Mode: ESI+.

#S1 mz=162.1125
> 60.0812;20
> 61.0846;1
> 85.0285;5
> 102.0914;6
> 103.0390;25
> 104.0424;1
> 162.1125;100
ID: Ion formula C7H16NO3+; adduct and structure open. tR 17 s.
Peaks: 60.0812: C3H10N+; 85.0285: C4H5O2+ loss of C3H11NO; 102.0914: C5H12NO+ loss of C2H4O2; 103.0390: C4H7O3+ loss of C3H9N; 162.1125: C7H16NO3+ (precursor)

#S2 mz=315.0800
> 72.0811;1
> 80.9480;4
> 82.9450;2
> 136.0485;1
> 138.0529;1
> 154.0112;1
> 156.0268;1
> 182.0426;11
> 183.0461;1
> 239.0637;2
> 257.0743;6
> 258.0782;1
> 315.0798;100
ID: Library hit: EDTA; C10H16N2O8; [M+Na]+; O=C(O)CN(CCN(CC(=O)O)CC(=O)O)CC(=O)O. Class: Organic acids and derivatives / Carboxylic acids and derivatives. tR 17 s.
Peaks: 72.0811: C4H10N+; 138.0529: C5H9NNaO2+; 154.0112: C4H5NNaO4+; 156.0268: C4H7NNaO4+; 182.0426: C6H9NNaO4+; 239.0637: C8H12N2NaO5+ loss of C2H4O3; 257.0743: C8H14N2NaO6+ loss of C2H2O2; 315.0798: C10H16N2NaO8+ (precursor)

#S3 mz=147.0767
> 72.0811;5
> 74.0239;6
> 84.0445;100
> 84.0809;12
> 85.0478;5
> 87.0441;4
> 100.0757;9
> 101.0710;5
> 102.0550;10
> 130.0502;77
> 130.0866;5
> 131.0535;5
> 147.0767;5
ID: [M+H]+ of Glutamine (C5H10N2O3); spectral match. NC(=O)CCC(N)C(=O)O No standard was run, so an isomer is possible. (Carboxylic acids and derivatives). tR 18 s.
Peaks: 84.0445: C4H6NO+ loss of CH5NO2; 101.0710: C4H9N2O+ loss of CH2O2; 102.0550: C4H8NO2+ loss of CH3NO; 130.0502: C5H8NO3+ loss of NH3; 147.0767: C5H11N2O3+ (precursor)

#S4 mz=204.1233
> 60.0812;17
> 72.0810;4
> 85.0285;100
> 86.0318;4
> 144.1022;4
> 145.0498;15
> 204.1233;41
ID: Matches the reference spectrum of Acetylcarnitine. Formula C9H18NO4, ion [M]+, structure CC(=O)OC(CC(=O)O)C[N+](C)(C)C. A positional isomer or stereoisomer could give the same spectrum. Class: Lipids and lipid-like molecules > Fatty Acyls. tR 18 s.
Peaks: 60.0812: C3H10N+ protonated trimethylamine; 85.0285: C4H5O2+ acylcarnitine marker; 144.1022: C7H14NO2+ loss of C2H4O2; 145.0498: C6H9O4+ from *CC(CC(=O)O)OC(C)=O; 204.1233: C9H18NO4+ (precursor)

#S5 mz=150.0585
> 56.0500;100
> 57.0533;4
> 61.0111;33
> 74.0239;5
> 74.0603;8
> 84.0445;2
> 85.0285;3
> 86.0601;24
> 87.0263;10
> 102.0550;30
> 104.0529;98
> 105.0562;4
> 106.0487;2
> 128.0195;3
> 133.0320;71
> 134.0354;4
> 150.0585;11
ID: [M+H]+ of Methionine (C5H11NO2S); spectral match. CSCCC(N)C(=O)O. (Organic acids and derivatives / Carboxylic acids and derivatives). tR 19 s.
Peaks: 56.0500: C3H6N+ loss of C2H6O2S; 61.0111: C2H5S+ loss of C3H7NO2; 74.0239: C2H4NO2+ loss of C3H8S; 74.0603: C3H8NO+ loss of C2H4OS; 84.0445: C4H6NO+ loss of CH6OS; 85.0285: C4H5O2+ loss of CH7NS; 87.0263: C4H7S+ loss of CH5NO2; 102.0550: C4H8NO2+ loss of CH4S; 104.0529: C4H10NS+ loss of CH2O2; 133.0320: C5H9O2S+ loss of NH3; 150.0585: C5H12NO2S+ (precursor)

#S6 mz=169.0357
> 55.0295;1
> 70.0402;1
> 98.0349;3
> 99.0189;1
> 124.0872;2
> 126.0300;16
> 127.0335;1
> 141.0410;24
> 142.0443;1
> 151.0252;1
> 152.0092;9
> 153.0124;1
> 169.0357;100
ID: Neutral formula C5H4N4O3 ([M+H]+); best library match Uric acid, SMILES O=c1[nH]c(=O)c2[nH]c(=O)[nH]c2[nH]1. No standard was run, so an isomer is possible. Class: Imidazopyrimidines. tR 20 s.
Peaks: 98.0349: C3H4N3O+ loss of C2HNO2; 99.0189: C3H3N2O2+ loss of C2H2N2O; 126.0300: C4H4N3O2+ loss of HNCO; 141.0410: C4H5N4O2+ loss of CO; 169.0357: C5H5N4O3+ (precursor)

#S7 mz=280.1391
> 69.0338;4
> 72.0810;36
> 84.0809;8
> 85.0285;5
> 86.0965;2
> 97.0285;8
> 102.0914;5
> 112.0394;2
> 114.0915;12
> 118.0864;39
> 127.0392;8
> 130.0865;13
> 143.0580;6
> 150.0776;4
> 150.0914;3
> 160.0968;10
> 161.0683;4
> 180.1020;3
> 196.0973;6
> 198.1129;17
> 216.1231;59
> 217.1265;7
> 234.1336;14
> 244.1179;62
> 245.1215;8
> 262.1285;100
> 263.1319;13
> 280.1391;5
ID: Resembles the [M+H]+ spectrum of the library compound (CC(C)(C)C(N)C(=O)OCC(=O)C(O)C(O)C(O)CO, m/z 294.1547); the precursor differs by -CH2. So [M+H]+ of C11H21NO7. The link is tentative. tR 20 s.
Peaks: 72.0810: C4H10N+; 84.0809: C5H10N+; 85.0285: C4H5O2+; 86.0965: C5H12N+; 97.0285: C5H5O2+; 102.0914: C5H12NO+; 114.0915: C6H12NO+; 118.0864: C5H12NO2+; 130.0865: C6H12NO2+; 150.0914: C9H12NO+; 196.0973: C10H14NO3+ loss of CH8O4; 198.1129: C10H16NO3+ loss of CH6O4; 216.1231: C10H18NO4+ loss of CH2O2 + H2O; 234.1336: C10H20NO5+ loss of CH2O2; 244.1179: C11H18NO5+ loss of 2 H2O; 262.1285: C11H20NO6+ loss of H2O; 280.1391: C11H22NO7+ (precursor)

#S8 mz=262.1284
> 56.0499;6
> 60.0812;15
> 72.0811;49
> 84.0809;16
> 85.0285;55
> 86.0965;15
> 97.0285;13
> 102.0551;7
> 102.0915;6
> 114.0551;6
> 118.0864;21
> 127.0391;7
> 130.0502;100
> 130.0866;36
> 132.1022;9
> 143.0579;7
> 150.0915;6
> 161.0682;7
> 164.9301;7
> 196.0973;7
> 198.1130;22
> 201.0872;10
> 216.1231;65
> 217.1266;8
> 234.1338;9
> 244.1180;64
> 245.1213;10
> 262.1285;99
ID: CAR 4:1;O2, C11H19NO6, [M+H]+; acylcarnitine by its class-specific fragments. Possibly an in-source product of S7. tR 20 s.
Peaks: 56.0499: C3H6N+; 60.0812: C3H10N+; 72.0811: C4H10N+; 84.0809: C5H10N+; 85.0285: C4H5O2+; 86.0965: C5H12N+; 97.0285: C5H5O2+; 102.0551: C4H8NO2+; 102.0915: C5H12NO+; 114.0551: C5H8NO2+; 118.0864: C5H12NO2+; 127.0391: C6H7O3+; 130.0502: C5H8NO3+; 130.0866: C6H12NO2+; 132.1022: C6H14NO2+; 150.0915: C9H12NO+; 196.0973: C10H14NO3+ loss of CH6O3; 198.1130: C10H16NO3+ loss of CH2O2 + H2O; 216.1231: C10H18NO4+ loss of CH2O2; 234.1338: C10H20NO5+ loss of CO; 244.1180: C11H18NO5+ loss of H2O; 262.1285: C11H20NO6+ (precursor)

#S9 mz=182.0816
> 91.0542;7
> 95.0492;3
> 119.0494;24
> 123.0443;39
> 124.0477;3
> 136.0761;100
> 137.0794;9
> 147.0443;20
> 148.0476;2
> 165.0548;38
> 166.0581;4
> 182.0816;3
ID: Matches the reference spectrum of Tyrosine. Formula C9H11NO3, ion [M+H]+, structure NC(Cc1ccc(O)cc1)C(=O)O. Compound class: Organic acids and derivatives / Carboxylic acids and derivatives. tR 21 s.
Peaks: 91.0542: C7H7+ loss of C2H5NO3; 95.0492: C6H7O+ loss of C3H5NO2; 119.0494: C8H7O+ loss of CH5NO2; 123.0443: C7H7O2+ loss of C2H5NO; 136.0761: C8H10NO+ loss of CH2O2; 147.0443: C9H7O2+ loss of H2O + NH3; 165.0548: C9H9O3+ loss of NH3; 182.0816: C9H12NO3+ (precursor)

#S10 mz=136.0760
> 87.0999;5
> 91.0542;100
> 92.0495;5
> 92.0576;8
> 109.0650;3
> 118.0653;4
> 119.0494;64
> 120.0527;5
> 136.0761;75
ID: Ion formula C8H10NO+; adduct and structure open. Possibly formed in the source. tR 22 s.
Peaks: 91.0542: C7H7+ loss of CH3NO; 92.0495: C6H6N+ loss of C2H4O; 118.0653: C8H8N+ loss of H2O; 119.0494: C8H7O+ loss of NH3; 136.0761: C8H10NO+ (precursor)

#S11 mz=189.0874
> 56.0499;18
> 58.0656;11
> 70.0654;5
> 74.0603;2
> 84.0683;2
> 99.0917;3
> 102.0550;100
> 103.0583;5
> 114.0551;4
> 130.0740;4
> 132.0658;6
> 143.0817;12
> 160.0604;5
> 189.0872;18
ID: Ion formula C7H13N2O4+; adduct and structure open. Class: Carboxylic acids and derivatives. Possibly formed in the source. tR 22 s.
Peaks: 56.0499: C3H6N+; 58.0656: C3H8N+; 70.0654: C4H8N+; 102.0550: C4H8NO2+ loss of C3H5NO2; 114.0551: C5H8NO2+ loss of C2H5NO2; 132.0658: C5H10NO3+ loss of C2H3NO; 143.0817: C6H11N2O2+ loss of CH2O2; 160.0604: C6H10NO4+ loss of CH3N; 189.0872: C7H13N2O4+ (precursor)

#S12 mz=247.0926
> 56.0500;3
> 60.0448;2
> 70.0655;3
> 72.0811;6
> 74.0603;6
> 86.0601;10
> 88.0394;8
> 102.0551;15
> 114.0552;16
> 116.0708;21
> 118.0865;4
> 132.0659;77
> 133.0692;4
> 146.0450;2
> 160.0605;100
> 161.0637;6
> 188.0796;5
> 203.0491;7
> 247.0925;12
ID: Ion formula C9H15N2O6+; adduct and structure open. Class: Carboxylic acids and derivatives. tR 24 s.
Candidates, with the chance of each: O=C(O)CN(CO)CCN(CC(=O)O)CC(=O)O as [M+H-H2O]+: 17%; C=[N+](CCN(CC(=O)O)CC(=O)O)CC(=O)O as [M]+: 6%; none of these: 77%
Peaks: 72.0811: C4H10N+; 74.0603: C3H8NO+; 86.0601: C4H8NO+; 88.0394: C3H6NO2+; 102.0551: C4H8NO2+; 114.0552: C5H8NO2+; 116.0708: C5H10NO2+; 118.0865: C5H12NO2+; 132.0659: C5H10NO3+; 160.0605: C6H10NO4+ loss of C3H5NO2; 247.0925: C9H15N2O6+ (precursor)

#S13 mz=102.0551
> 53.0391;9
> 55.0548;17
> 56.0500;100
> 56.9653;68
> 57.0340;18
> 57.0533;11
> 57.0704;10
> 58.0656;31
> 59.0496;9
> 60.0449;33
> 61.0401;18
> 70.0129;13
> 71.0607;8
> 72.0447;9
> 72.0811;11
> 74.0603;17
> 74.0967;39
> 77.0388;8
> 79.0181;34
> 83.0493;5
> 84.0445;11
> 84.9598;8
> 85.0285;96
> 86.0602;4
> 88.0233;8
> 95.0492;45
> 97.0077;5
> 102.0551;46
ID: Ion formula C4H8NO2+; adduct and structure open. Possibly formed in the source. tR 29 s.
Peaks: 56.0500: C3H6N+ loss of CH2O2; 57.0340: C3H5O+ loss of CH3NO; 58.0656: C3H8N+ loss of CO2; 59.0496: C3H7O+ loss of HNCO; 60.0449: C2H6NO+ loss of C2H2O; 72.0447: C3H6NO+ loss of CH2O; 74.0603: C3H8NO+ loss of CO; 84.0445: C4H6NO+ loss of H2O; 85.0285: C4H5O2+ loss of NH3; 102.0551: C4H8NO2+ (precursor)

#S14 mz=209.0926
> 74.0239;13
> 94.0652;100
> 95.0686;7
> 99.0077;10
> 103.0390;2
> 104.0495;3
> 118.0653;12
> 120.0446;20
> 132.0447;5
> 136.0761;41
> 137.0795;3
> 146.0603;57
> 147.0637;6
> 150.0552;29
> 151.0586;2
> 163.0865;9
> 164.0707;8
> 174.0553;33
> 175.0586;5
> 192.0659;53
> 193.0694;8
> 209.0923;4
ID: Kynurenine, C10H12N2O3, [M+H]+, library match (level 2). SMILES Nc1ccccc1C(=O)CC(N)C(=O)O Isomers are not excluded. Belongs to Organooxygen compounds. tR 32 s.
Peaks: 74.0239: C2H4NO2+; 94.0652: C6H8N+ from *c1ccccc1N; 99.0077: C4H3O3+; 104.0495: C7H6N+; 118.0653: C8H8N+ loss of C2H5NO3; 120.0446: C7H6NO+ from *C(=O)c1ccccc1N; 132.0447: C8H6NO+ loss of C2H7NO2; 136.0761: C8H10NO+ from *CC(=O)c1ccccc1N; 146.0603: C9H8NO+ loss of CH5NO2; 150.0552: C8H8NO2+ loss of C2H5NO; 163.0865: C9H11N2O+ loss of CH2O2; 164.0707: C9H10NO2+ loss of CH3NO; 174.0553: C10H8NO2+ loss of H2O + NH3; 192.0659: C10H10NO3+ loss of NH3; 209.0923: C10H13N2O3+ (precursor)

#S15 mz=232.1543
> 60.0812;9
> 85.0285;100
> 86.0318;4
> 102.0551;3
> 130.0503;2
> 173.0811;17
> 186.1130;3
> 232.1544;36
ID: Lipid CAR 4:0 (C11H21NO4, [M+H]+), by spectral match. The spectrum gives chain length, not branching or attachment site. Class: acylcarnitine. tR 35 s.
Peaks: 60.0812: C3H10N+; 85.0285: C4H5O2+; 173.0811: C8H13O4+ loss of C3H9N; 232.1544: C11H22NO4+ (precursor)

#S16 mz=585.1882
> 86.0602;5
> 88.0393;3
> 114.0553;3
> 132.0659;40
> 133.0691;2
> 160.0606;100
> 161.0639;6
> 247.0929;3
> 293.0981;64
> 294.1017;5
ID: Ion formula C20H33N4O16+; adduct and structure open. Class: Carboxylic acids and derivatives. tR 44 s.
Peaks: 86.0602: C4H8NO+; 132.0659: C5H10NO3+; 160.0606: C6H10NO4+; 293.0981: C10H17N2O8+

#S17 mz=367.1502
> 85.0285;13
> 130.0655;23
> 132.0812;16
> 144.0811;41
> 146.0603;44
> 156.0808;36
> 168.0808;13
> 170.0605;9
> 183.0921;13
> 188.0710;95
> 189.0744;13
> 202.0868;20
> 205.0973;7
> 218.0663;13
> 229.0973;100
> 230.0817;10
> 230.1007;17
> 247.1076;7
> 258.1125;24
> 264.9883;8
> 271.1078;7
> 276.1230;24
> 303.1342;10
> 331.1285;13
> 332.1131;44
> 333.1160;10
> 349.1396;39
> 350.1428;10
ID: Tentative: 1-beta-D-Glucopyranosyl-L-tryptophan (C17H22N2O7, [M+H]+), c12ccccc1n(C1OC(CO)C(O)C(O)C1O)cc2CC(N)C(=O)O, or a close isomer. (Nucleosides, nucleotides, and analogues > Nucleoside and nucleotide analogues). tR 52 s.
Peaks: 85.0285: C4H5O2+; 130.0655: C9H8N+; 132.0812: C9H10N+; 144.0811: C10H10N+; 146.0603: C9H8NO+; 156.0808: C11H10N+; 168.0808: C12H10N+; 170.0605: C11H8NO+; 183.0921: C12H11N2+; 188.0710: C11H10NO2+; 202.0868: C12H12NO2+; 218.0663: C8H12NO6+; 229.0973: C13H13N2O2+; 230.0817: C13H12NO3+; 258.1125: C15H16NO3+; 276.1230: C15H18NO4+ loss of C2H5NO3; 303.1342: C16H19N2O4+ loss of CH2O2 + H2O; 332.1131: C17H18NO6+ loss of H2O + NH3

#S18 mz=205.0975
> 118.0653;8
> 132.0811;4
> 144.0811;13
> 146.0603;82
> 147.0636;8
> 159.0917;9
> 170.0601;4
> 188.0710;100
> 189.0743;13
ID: C11H12N2O2, seen as [M+H]+. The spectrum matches Tryptophan, NC(Cc1c[nH]c2ccccc12)C(=O)O (MSI level 2). The spectrum does not separate it from O=C(O)CNCc1c[nH]c2ccccc12. Class: Indoles and derivatives. tR 60 s.
Peaks: 118.0653: C8H8N+ loss of C3H5NO2; 132.0811: C9H10N+ loss of C2H3NO2; 144.0811: C10H10N+ loss of CH3NO2; 146.0603: C9H8NO+ loss of C2H5NO; 159.0917: C10H11N2+ loss of CH2O2; 170.0601: C11H8NO+ loss of H2O + NH3; 188.0710: C11H10NO2+ loss of NH3

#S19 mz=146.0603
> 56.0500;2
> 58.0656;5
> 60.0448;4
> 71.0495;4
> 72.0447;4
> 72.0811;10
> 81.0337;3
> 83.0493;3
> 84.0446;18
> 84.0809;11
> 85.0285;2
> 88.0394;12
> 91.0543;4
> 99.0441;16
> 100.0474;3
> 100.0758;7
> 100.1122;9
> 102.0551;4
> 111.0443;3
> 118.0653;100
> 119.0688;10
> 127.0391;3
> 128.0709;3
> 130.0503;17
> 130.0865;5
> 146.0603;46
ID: Ion formula C9H8NO+; adduct and structure open. Possibly formed in the source. tR 61 s.
Peaks: 118.0653: C8H8N+ loss of CO; 146.0603: C9H8NO+ (precursor)

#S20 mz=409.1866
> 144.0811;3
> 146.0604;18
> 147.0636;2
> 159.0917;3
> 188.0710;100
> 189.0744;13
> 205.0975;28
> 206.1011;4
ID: Ion formula C22H25N4O4+; adduct and structure open. Class: Indoles and derivatives. tR 62 s.
Candidates for C11H12N2O2 [2M+H]+, with the chance of each: Tryptophan, NC(Cc1c[nH]c2ccccc12)C(=O)O: 30%; none of these: 70%
Peaks: 146.0604: C9H8NO+; 188.0710: C11H10NO2+; 205.0975: C11H13N2O2+

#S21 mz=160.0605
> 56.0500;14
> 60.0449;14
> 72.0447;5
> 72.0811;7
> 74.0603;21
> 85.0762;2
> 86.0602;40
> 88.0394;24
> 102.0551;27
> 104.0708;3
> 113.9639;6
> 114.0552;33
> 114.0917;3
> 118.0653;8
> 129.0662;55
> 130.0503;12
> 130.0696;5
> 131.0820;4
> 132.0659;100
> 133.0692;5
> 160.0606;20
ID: Ion formula C6H10NO4+; adduct and structure open. Possibly formed in the source. tR 64 s.
Peaks: 56.0500: C3H6N+; 60.0449: C2H6NO+; 72.0447: C3H6NO+ loss of C3H4O3; 72.0811: C4H10N+ loss of C2O4; 74.0603: C3H8NO+ loss of C3H2O3; 86.0602: C4H8NO+ loss of C2H2O3; 88.0394: C3H6NO2+ loss of C3H4O2; 102.0551: C4H8NO2+ loss of C2H2O2; 114.0552: C5H8NO2+ loss of CH2O2; 130.0503: C5H8NO3+ loss of CH2O; 132.0659: C5H10NO3+ loss of CO; 160.0606: C6H10NO4+ (precursor)

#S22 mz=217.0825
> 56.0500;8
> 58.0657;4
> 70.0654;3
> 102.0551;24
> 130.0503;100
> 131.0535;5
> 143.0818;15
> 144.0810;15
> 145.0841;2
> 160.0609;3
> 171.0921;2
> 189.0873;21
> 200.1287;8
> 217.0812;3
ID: Ion formula C8H13N2O5+; adduct and structure open. Class: Carboxylic acids and derivatives. tR 65 s.
Peaks: 56.0500: C3H6N+; 102.0551: C4H8NO2+; 130.0503: C5H8NO3+ loss of C3H5NO2; 143.0818: C6H11N2O2+ loss of C2H2O3; 189.0873: C7H13N2O4+ loss of CO; 217.0812: C8H13N2O5+ (precursor)

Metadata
Organism or sample type: Homo sapiens
MS platform: Q Exactive
Study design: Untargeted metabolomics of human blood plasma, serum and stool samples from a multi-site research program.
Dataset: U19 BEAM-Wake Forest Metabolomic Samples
Keywords: Serum, Plasma, Fecal
Accession: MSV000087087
